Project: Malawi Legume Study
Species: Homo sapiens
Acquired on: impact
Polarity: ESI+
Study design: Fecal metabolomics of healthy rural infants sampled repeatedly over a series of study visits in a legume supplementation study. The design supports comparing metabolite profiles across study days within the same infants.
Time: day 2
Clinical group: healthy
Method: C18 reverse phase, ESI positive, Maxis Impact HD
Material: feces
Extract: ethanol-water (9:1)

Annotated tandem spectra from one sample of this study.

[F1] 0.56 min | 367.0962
160.043 [10000] [C6H10NO2S+] 189.070 [5781] 323.104 [4006] [C15H19N2O4S+ loss of CO2] 324.111 [2590] 367.096 [2277] [C16H19N2O6S+ precursor] 217.064 [2042] [C8H13N2O3S+] 321.092 [1339] [C15H17N2O4S+ loss of CH2O2] 349.087 [1227] [C16H17N2O5S+ loss of H2O] 163.087 [1183] [C9H11N2O+] 133.031 [1138] [C5H9O2S+] 191.079 [1127] 273.061 [1060] 128.054 [960] [C6H10NS+] 174.063 [938]
-> Likely formula C16H18N2O6S ([M+H]+, ion C16H19N2O6S+). Confidence 0.96.

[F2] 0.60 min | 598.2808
366.141 [10000] [C14H24NO10+] 233.149 [8677] [C10H21N2O4+] 204.087 [7749] [C8H14NO5+] 436.224 [4685] 126.056 [3574] [C6H8NO2+] 144.063 [3003] 168.068 [2012] 234.158 [1832] 187.145 [1411] [C9H19N2O2+] 77.994 [1321] 598.286 [1171] [C24H44N3O14+ precursor] 186.080 [1111] 228.994 [1051] [C3H5N2O10+] 288.115 [1021]
-> Likely formula C24H43N3O14 ([M+H]+, ion C24H44N3O14+). Confidence 0.91.
Structure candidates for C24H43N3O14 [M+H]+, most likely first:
CCC(C)C(NC(=O)C(N)C(C)OC1OC(CO)C(O)C(OC2OC(CO)C(O)C(O)C2O)C1NC(C)=O)C(=O)O (in silico): 0.11
CC(=O)NC1C(OC(C)C(N)C(=O)NC(CC(C)C)C(=O)O)OC(CO)C(O)C1OC1OC(CO)C(O)C(O)C1O (in silico): 0.04
something else: 0.85

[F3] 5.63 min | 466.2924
325.272 [10000] [C20H37O3+] 326.279 [2820] 421.224 [1265] 104.107 [953] [C5H14NO+] 184.077 [875] [C12H10NO+] 367.335 [817] 327.284 [798] 187.030 [739] 386.446 [739] 336.712 [720] 464.310 [720] 464.260 [681] 446.753 [662] 325.138 [642]
-> Composition C22H45NO7P+; not identified further. Class: Glycerophospholipids. Confidence 0.90.

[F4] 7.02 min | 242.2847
242.286 [10000] [C16H36N+ precursor] 85.102 [1071] [C6H13+] 204.102 [496] 227.201 [337]
-> Composition C16H36N+; not identified further. Confidence 1.00.
